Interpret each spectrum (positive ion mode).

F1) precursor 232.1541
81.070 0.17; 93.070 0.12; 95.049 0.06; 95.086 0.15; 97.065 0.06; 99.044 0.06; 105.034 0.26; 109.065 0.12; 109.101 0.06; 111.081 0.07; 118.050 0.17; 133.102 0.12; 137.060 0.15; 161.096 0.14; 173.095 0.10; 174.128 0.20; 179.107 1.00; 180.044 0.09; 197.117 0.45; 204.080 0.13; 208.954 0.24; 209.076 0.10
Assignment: Likely formula C11H18O4 ([M+NH4]+, ion C11H22NO4+). Observed at 1.6 min.
Assigned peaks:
81.070 C6H9+
93.070 C7H9+
95.049 C6H7O+
95.086 C7H11+
97.065 C6H9O+
99.044 C5H7O2+
105.034 C7H5O+
109.065 C7H9O+
109.101 C8H13+
111.081 C7H11O+
133.102 C10H13+ loss of CH9NO4
137.060 C8H9O2+ loss of C3H13NO2
161.096 C11H13O+ loss of H9NO3
179.107 C11H15O2+ loss of 2 H2O + NH3
197.117 C11H17O3+ loss of H2O + NH3

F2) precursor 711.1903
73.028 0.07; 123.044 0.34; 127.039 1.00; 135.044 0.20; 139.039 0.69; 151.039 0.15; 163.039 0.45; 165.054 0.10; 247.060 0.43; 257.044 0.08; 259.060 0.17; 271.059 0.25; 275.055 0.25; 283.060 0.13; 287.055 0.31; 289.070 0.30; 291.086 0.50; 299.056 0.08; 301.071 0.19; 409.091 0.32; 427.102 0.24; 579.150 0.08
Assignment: Likely formula C35H34O16 ([M+H]+, ion C35H35O16+). Likely class: Flavonoids. Observed at 1.4 min.
Possible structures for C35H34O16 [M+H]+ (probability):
0.16 Oc1cc(O)c2c(c1)OC(c1ccc(O)c(O)c1)C(OC1OCC(O)C(O)C1O)C2c1c(O)cc(O)c2c1OC(c1ccc(O)c(O)c1)C(O)C2 (in silico)
0.06 Oc1cc(O)c2c(c1)OC(c1ccc(O)c(O)c1)C(O)C2c1c(OC2OCC(O)C(O)C2O)cc(O)c2c1OC(c1ccc(O)c(O)c1)C(O)C2
0.78 none of these
Assigned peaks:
73.028 C3H5O2+
123.044 C7H7O2+
127.039 C6H7O3+
135.044 C8H7O2+
139.039 C7H7O3+
151.039 C8H7O3+
163.039 C9H7O3+
165.054 C9H9O3+
247.060 C13H11O5+
257.044 C14H9O5+
259.060 C14H11O5+
271.059 C15H11O5+
275.055 C14H11O6+
283.060 C16H11O5+
287.055 C15H11O6+
289.070 C15H13O6+
291.086 C15H15O6+
301.071 C16H13O6+
409.091 C22H17O8+
427.102 C22H19O9+
579.150 C30H27O12+

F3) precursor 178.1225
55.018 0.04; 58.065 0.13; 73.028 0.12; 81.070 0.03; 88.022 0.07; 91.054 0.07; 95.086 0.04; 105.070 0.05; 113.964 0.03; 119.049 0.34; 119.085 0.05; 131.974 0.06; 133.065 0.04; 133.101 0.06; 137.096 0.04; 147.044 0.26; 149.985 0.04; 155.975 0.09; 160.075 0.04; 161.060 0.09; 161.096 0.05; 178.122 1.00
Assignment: Ion formula C11H16NO+; adduct and structure open. Observed at 1.4 min.
Possible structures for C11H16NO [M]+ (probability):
0.33 trimethyl(phenacyl)azanium, C[N+](C)(C)CC(=O)c1ccccc1
0.67 none of these
Assigned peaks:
55.018 C3H3O+
58.065 C3H8N+
81.070 C6H9+ loss of C5H7NO
91.054 C7H7+ loss of C4H9NO
95.086 C7H11+ loss of C4H5NO
105.070 C8H9+ loss of C3H7NO
119.049 C8H7O+ loss of C3H9N
119.085 C9H11+ loss of C2H5NO
133.065 C9H9O+ loss of C2H7N
133.101 C10H13+ loss of CH3NO
137.096 C9H13O+ loss of C2H3N
161.096 C11H13O+ loss of NH3
178.122 C11H16NO+ (precursor)

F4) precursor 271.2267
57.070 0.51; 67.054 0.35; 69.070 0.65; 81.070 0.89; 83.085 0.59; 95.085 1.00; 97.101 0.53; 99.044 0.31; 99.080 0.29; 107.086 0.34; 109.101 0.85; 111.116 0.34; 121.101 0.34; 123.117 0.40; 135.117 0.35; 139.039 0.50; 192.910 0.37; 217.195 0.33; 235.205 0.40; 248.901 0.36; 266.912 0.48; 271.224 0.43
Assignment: Ion formula C16H31O3+; adduct and structure open. Observed at 1.1 min.
Assigned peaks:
57.070 C4H9+
67.054 C5H7+
69.070 C5H9+
81.070 C6H9+
83.085 C6H11+
95.085 C7H11+
97.101 C7H13+
99.044 C5H7O2+
99.080 C6H11O+
107.086 C8H11+
109.101 C8H13+
111.116 C8H15+
123.117 C9H15+
135.117 C10H15+
217.195 C16H25+ loss of 3 H2O
235.205 C16H27O+ loss of 2 H2O
271.224 C16H31O3+ (precursor)

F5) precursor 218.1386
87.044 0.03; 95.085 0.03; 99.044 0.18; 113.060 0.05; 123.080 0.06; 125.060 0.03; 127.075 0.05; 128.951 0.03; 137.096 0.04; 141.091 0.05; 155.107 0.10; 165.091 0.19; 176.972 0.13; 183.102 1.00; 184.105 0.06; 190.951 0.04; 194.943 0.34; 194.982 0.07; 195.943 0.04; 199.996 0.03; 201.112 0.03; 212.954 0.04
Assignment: Likely formula C10H16O4 ([M+NH4]+, ion C10H20NO4+). Observed at 0.9 min.
Assigned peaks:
99.044 C5H7O2+
113.060 C6H9O2+
123.080 C8H11O+ loss of C2H9NO3
127.075 C7H11O2+ loss of C3H9NO2
137.096 C9H13O+ loss of CH7NO3
141.091 C8H13O2+ loss of C2H7NO2
155.107 C9H15O2+ loss of CH5NO2
165.091 C10H13O2+ loss of 2 H2O + NH3
183.102 C10H15O3+ loss of H2O + NH3

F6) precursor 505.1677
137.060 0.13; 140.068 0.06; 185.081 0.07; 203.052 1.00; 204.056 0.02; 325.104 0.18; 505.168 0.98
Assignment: Tentative: Hovetrichoside A (C23H30O11, [M+Na]+), C(OC1OC(CO)C(O)C(O)C1O)(c1ccc(O)c(OC)c1)C(CO)c1ccc(O)c(OC)c1, or a close isomer. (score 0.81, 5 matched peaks). Observed at 1.8 min.
Assigned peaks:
137.060 C8H9O2+
203.052 C6H12NaO6+
325.104 C17H18NaO5+
505.168 C23H30NaO11+ (precursor)

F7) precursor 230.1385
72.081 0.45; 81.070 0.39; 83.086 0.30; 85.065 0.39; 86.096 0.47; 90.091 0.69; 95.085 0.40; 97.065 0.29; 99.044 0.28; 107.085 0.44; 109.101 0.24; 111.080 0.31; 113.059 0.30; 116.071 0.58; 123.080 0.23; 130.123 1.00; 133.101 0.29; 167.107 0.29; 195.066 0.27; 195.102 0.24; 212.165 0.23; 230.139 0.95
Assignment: Ion formula C11H20NO4+; adduct and structure open. Observed at 0.9 min.
Assigned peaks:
81.070 C6H9+
83.086 C6H11+
85.065 C5H9O+
95.085 C7H11+
97.065 C6H9O+
99.044 C5H7O2+
107.085 C8H11+
109.101 C8H13+
111.080 C7H11O+
113.059 C6H9O2+
123.080 C8H11O+
133.101 C10H13+ loss of CH7NO4
167.107 C10H15O2+ loss of CH5NO2
195.102 C11H15O3+ loss of H2O + NH3
230.139 C11H20NO4+ (precursor)

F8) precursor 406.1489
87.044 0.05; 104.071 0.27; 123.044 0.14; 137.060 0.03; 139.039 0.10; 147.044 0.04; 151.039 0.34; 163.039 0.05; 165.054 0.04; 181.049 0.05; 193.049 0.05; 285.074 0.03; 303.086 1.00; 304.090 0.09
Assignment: Likely formula C20H23NO8 ([M+H]+, ion C20H24NO8+). Observed at 1.3 min.
Possible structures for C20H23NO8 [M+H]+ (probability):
0.20 O=C(O)CCCNCc1c(O)cc(O)c2c1OC(c1ccc(O)c(O)c1)C(O)C2 (in silico)
0.80 none of these
Assigned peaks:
87.044 C4H7O2+
104.071 C4H10NO2+
123.044 C7H7O2+
139.039 C7H7O3+
147.044 C9H7O2+
151.039 C8H7O3+
163.039 C9H7O3+
165.054 C9H9O3+
181.049 C9H9O4+
193.049 C10H9O4+
303.086 C16H15O6+

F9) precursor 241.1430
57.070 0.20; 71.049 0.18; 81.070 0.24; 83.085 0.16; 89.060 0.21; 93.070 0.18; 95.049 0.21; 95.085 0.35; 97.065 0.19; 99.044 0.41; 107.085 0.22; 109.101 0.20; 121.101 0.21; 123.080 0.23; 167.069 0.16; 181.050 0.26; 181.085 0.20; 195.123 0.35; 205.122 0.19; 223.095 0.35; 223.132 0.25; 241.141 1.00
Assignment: Ion formula C13H21O4+; adduct and structure open. Observed at 1.1 min.
Assigned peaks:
57.070 C4H9+
71.049 C4H7O+
81.070 C6H9+
83.085 C6H11+
89.060 C4H9O2+
93.070 C7H9+
95.049 C6H7O+
95.085 C7H11+
97.065 C6H9O+
99.044 C5H7O2+
107.085 C8H11+
109.101 C8H13+
123.080 C8H11O+
167.069 C9H11O3+ loss of C4H10O
181.085 C10H13O3+ loss of C3H8O
205.122 C13H17O2+ loss of 2 H2O
223.132 C13H19O3+ loss of H2O
241.141 C13H21O4+ (precursor)

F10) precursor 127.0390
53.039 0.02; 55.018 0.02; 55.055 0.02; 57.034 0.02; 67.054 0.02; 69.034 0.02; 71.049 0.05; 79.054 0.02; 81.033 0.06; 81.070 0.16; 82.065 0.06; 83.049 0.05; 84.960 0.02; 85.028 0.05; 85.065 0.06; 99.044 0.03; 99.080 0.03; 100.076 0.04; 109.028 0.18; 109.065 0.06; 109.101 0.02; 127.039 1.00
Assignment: Ion formula C6H7O3+; adduct and structure open. Observed at 1.3 min.
Assigned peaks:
53.039 C4H5+ loss of C2H2O3
55.018 C3H3O+ loss of C3H4O2
55.055 C4H7+ loss of C2O3
57.034 C3H5O+ loss of C3H2O2
69.034 C4H5O+ loss of C2H2O2
71.049 C4H7O+ loss of C2O2
81.033 C5H5O+ loss of CH2O2
83.049 C5H7O+ loss of CO2
85.028 C4H5O2+ loss of C2H2O
99.044 C5H7O2+ loss of CO
109.028 C6H5O2+ loss of H2O
127.039 C6H7O3+ (precursor)

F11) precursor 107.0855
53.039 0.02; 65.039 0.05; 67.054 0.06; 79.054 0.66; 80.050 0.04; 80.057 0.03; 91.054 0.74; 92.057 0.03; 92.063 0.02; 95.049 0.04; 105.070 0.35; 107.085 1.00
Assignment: Ion formula C8H11+; adduct and structure open. May be an in-source fragment. Observed at 0.9 min.
Assigned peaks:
65.039 C5H5+ loss of C3H6
67.054 C5H7+ loss of C3H4
79.054 C6H7+ loss of C2H4
91.054 C7H7+ loss of CH4
107.085 C8H11+ (precursor)

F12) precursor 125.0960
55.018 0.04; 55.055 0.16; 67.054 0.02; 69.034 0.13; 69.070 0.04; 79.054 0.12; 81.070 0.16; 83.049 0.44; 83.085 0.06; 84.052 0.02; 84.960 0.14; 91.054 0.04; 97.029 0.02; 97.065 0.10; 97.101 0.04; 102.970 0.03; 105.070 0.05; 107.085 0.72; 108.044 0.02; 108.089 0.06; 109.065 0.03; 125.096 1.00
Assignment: Ion formula C8H13O+; adduct and structure open. Observed at 0.8 min.
Assigned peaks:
55.018 C3H3O+ loss of C5H10
55.055 C4H7+ loss of C4H6O
69.034 C4H5O+ loss of C4H8
69.070 C5H9+ loss of C3H4O
79.054 C6H7+ loss of C2H6O
81.070 C6H9+ loss of C2H4O
83.049 C5H7O+ loss of C3H6
83.085 C6H11+ loss of C2H2O
91.054 C7H7+ loss of CH6O
97.065 C6H9O+ loss of C2H4
97.101 C7H13+ loss of CO
107.085 C8H11+ loss of H2O

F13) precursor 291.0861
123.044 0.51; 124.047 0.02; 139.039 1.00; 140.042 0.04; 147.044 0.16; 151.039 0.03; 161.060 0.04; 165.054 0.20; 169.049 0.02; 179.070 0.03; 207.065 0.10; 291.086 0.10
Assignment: Putatively epicatechin (C15H14O6, [M+H]+): Oc1cc(O)c2c(c1)OC(c1ccc(O)c(O)c1)C(O)C2 Ambiguous: 3`,4,4`,5,7-Pentahydroxyflavan (Oc1cc(O)c2c(c1)OC(c1ccc(O)c(O)c1)CC2O) fits too. Observed at 0.8 min.
Assigned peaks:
123.044 C7H7O2+
139.039 C7H7O3+
147.044 C9H7O2+
151.039 C8H7O3+
161.060 C10H9O2+
165.054 C9H9O3+
169.049 C8H9O4+
179.070 C10H11O3+
207.065 C11H11O4+ loss of C4H4O2
291.086 C15H15O6+ (precursor)

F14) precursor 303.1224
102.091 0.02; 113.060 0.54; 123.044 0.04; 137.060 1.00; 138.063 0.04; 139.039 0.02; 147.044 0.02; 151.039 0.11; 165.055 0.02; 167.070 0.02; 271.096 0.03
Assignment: Likely formula C17H18O5 ([M+H]+, ion C17H19O5+). Observed at 1.3 min.
Assigned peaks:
113.060 C6H9O2+
137.060 C8H9O2+
151.039 C8H7O3+

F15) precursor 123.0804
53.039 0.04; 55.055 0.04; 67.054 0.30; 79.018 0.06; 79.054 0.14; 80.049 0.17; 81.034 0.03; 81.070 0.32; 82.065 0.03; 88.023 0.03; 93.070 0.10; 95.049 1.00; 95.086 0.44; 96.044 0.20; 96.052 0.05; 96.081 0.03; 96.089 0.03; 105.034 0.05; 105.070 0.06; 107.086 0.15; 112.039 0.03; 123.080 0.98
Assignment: Ion formula C8H11O+; adduct and structure open. Observed at 1.2 min.
Assigned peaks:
53.039 C4H5+ loss of C4H6O
55.055 C4H7+ loss of C4H4O
67.054 C5H7+ loss of C3H4O
79.018 C5H3O+ loss of C3H8
79.054 C6H7+ loss of C2H4O
81.070 C6H9+ loss of C2H2O
93.070 C7H9+ loss of CH2O
95.049 C6H7O+ loss of C2H4
95.086 C7H11+ loss of CO
105.070 C8H9+ loss of H2O
123.080 C8H11O+ (precursor)

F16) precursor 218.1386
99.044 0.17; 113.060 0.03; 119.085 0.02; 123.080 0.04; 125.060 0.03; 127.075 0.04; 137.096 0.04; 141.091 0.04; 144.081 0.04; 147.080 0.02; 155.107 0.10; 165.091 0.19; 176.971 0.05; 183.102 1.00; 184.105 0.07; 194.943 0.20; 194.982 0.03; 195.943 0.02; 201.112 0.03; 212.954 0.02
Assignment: Likely formula C10H16O4 ([M+NH4]+, ion C10H20NO4+). Observed at 1.3 min.
Assigned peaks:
99.044 C5H7O2+
123.080 C8H11O+ loss of C2H9NO3
137.096 C9H13O+ loss of CH7NO3
155.107 C9H15O2+ loss of CH5NO2
165.091 C10H13O2+ loss of 2 H2O + NH3
183.102 C10H15O3+ loss of H2O + NH3

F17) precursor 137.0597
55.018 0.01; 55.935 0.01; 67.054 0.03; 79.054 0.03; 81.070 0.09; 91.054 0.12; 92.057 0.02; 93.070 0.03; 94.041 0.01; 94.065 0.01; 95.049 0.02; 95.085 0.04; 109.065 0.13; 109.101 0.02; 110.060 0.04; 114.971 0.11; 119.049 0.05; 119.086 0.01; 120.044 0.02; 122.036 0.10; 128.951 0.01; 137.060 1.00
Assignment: Ion formula C8H9O2+; adduct and structure open. May be an in-source fragment. Observed at 0.8 min.
Assigned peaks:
55.018 C3H3O+ loss of C5H6O
67.054 C5H7+ loss of C3H2O2
79.054 C6H7+ loss of C2H2O2
81.070 C6H9+ loss of C2O2
91.054 C7H7+ loss of CH2O2
93.070 C7H9+ loss of CO2
94.041 C6H6O+•
95.049 C6H7O+ loss of C2H2O
109.065 C7H9O+ loss of CO
119.049 C8H7O+ loss of H2O
122.036 C7H6O2+•
137.060 C8H9O2+ (precursor)

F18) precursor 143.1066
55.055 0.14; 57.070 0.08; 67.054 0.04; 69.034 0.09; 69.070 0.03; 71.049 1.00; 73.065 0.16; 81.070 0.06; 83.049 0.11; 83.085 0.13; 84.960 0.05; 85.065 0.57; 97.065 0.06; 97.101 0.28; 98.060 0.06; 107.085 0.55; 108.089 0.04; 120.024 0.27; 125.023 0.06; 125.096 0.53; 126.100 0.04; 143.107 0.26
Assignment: Ion formula C8H15O2+; adduct and structure open. Observed at 0.9 min.
Assigned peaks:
55.055 C4H7+ loss of C4H8O2
57.070 C4H9+ loss of C4H6O2
67.054 C5H7+ loss of C3H8O2
69.034 C4H5O+ loss of C4H10O
71.049 C4H7O+ loss of C4H8O
73.065 C4H9O+ loss of C4H6O
81.070 C6H9+ loss of C2H6O2
83.049 C5H7O+ loss of C3H8O
83.085 C6H11+ loss of C2H4O2
85.065 C5H9O+ loss of C3H6O
97.065 C6H9O+ loss of C2H6O
97.101 C7H13+ loss of CH2O2
107.085 C8H11+ loss of 2 H2O
143.107 C8H15O2+ (precursor)

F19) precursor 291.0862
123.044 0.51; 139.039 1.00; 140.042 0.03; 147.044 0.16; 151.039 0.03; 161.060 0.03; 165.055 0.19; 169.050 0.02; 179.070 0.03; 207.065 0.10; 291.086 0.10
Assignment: C15H14O6, seen as [M+H]+. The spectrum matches epicatechin, Oc1cc(O)c2c(c1)OC(c1ccc(O)c(O)c1)C(O)C2 (MSI level 2). The isomer 3`,4,4`,5,7-Pentahydroxyflavan (Oc1cc(O)c2c(c1)OC(c1ccc(O)c(O)c1)CC2O) fits about as well. Observed at 1.2 min.
Assigned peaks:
123.044 C7H7O2+
139.039 C7H7O3+
147.044 C9H7O2+
151.039 C8H7O3+
161.060 C10H9O2+
165.055 C9H9O3+
169.050 C8H9O4+
179.070 C10H11O3+
207.065 C11H11O4+ loss of C4H4O2
291.086 C15H15O6+ (precursor)

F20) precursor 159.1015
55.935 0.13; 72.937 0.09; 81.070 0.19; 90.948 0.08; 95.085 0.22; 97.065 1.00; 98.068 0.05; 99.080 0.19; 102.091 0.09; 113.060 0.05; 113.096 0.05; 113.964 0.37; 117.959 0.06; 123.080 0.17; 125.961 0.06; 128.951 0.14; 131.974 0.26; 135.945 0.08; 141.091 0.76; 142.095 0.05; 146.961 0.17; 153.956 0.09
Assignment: Likely formula C8H14O3 ([M+H]+, ion C8H15O3+). Observed at 0.9 min.
Assigned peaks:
81.070 C6H9+ loss of C2H6O3
95.085 C7H11+ loss of CH2O2 + H2O
97.065 C6H9O+ loss of C2H6O2
99.080 C6H11O+ loss of C2H4O2
113.060 C6H9O2+ loss of C2H6O
113.096 C7H13O+ loss of CH2O2
123.080 C8H11O+ loss of 2 H2O
141.091 C8H13O2+ loss of H2O

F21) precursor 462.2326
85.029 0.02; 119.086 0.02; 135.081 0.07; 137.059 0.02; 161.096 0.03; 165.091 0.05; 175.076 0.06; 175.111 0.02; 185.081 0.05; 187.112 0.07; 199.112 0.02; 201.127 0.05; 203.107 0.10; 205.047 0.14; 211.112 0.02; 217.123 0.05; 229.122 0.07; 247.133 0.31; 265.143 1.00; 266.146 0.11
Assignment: Likely formula C21H32O10 ([M+NH4]+, ion C21H36NO10+). Observed at 1.4 min.
Possible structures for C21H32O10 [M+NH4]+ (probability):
0.27 dihydrophaseic acid 4-O-glucoside, CC(C=CC1(O)C2(C)COC1(C)CC(OC1OC(CO)C(O)C(O)C1O)C2)=CC(=O)O
0.05 CC1C2(OC3OC(CO)C(O)C(O)C3O)CC34CC(=O)OC3(CC(O)C4C)C1(C)CO2
0.68 none of these
Assigned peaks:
135.081 C9H11O+
165.091 C10H13O2+
175.076 C11H11O2+
185.081 C9H13O4+
187.112 C13H15O+
201.127 C14H17O+
203.107 C13H15O2+
217.123 C14H17O2+
229.122 C15H17O2+
247.133 C15H19O3+
265.143 C15H21O4+

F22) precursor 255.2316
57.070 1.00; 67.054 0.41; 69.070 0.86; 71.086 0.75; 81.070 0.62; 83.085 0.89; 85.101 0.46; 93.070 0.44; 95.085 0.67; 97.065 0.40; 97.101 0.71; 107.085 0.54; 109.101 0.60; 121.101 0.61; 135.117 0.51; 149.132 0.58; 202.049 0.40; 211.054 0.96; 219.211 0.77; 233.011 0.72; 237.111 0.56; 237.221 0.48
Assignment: Ion formula C16H31O2+; adduct and structure open. Likely class: Fatty Acyls. Observed at 1.5 min.
Assigned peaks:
57.070 C4H9+
67.054 C5H7+
69.070 C5H9+
71.086 C5H11+
81.070 C6H9+
83.085 C6H11+
85.101 C6H13+
93.070 C7H9+
95.085 C7H11+
97.065 C6H9O+
97.101 C7H13+
107.085 C8H11+
109.101 C8H13+
135.117 C10H15+
219.211 C16H27+ loss of 2 H2O
237.221 C16H29O+ loss of H2O

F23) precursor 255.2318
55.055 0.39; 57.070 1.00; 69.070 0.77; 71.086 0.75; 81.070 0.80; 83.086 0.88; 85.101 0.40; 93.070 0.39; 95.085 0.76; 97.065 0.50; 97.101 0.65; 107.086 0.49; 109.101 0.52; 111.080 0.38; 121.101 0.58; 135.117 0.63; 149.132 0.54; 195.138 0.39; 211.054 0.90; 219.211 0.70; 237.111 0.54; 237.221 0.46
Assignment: Ion formula C16H31O2+; adduct and structure open. Observed at 1.2 min.
Assigned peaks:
55.055 C4H7+
57.070 C4H9+
69.070 C5H9+
71.086 C5H11+
81.070 C6H9+
83.086 C6H11+
85.101 C6H13+
93.070 C7H9+
95.085 C7H11+
97.065 C6H9O+
97.101 C7H13+
107.086 C8H11+
109.101 C8H13+
111.080 C7H11O+
135.117 C10H15+
219.211 C16H27+ loss of 2 H2O
237.221 C16H29O+ loss of H2O

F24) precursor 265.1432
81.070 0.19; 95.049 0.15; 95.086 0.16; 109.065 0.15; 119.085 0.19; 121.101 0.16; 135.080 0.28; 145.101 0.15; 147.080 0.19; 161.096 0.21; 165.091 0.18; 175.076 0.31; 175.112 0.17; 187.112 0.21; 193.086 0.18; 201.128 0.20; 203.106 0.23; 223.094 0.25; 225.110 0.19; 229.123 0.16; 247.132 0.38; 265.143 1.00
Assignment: Ion formula C15H21O4+; adduct and structure open. Observed at 1.3 min.
Assigned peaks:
81.070 C6H9+
95.049 C6H7O+
95.086 C7H11+
109.065 C7H9O+
119.085 C9H11+
135.080 C9H11O+
145.101 C11H13+
147.080 C10H11O+
161.096 C11H13O+
165.091 C10H13O2+
175.076 C11H11O2+ loss of C4H10O2
175.112 C12H15O+ loss of C3H6O3
187.112 C13H15O+ loss of C2H6O3
193.086 C11H13O3+ loss of C4H8O
201.128 C14H17O+ loss of CH2O2 + H2O
203.106 C13H15O2+ loss of C2H6O2
247.132 C15H19O3+ loss of H2O
265.143 C15H21O4+ (precursor)

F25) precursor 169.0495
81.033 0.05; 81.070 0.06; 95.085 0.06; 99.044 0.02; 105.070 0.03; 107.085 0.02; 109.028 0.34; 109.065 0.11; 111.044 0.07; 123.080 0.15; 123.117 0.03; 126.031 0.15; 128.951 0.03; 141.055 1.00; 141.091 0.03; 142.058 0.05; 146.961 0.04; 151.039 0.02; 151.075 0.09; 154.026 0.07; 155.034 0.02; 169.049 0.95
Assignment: Ion formula C8H9O4+; adduct and structure open. Observed at 1.6 min.
Assigned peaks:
81.033 C5H5O+ loss of C3H4O3
81.070 C6H9+ loss of C2O4
109.028 C6H5O2+ loss of C2H4O2
111.044 C6H7O2+ loss of C2H2O2
126.031 C6H6O3+•
141.055 C7H9O3+ loss of CO
169.049 C8H9O4+ (precursor)

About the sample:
MS platform: Q Exactive
Run type: blank
Method: C18 positive ESI Q Exactive Plus
Dataset: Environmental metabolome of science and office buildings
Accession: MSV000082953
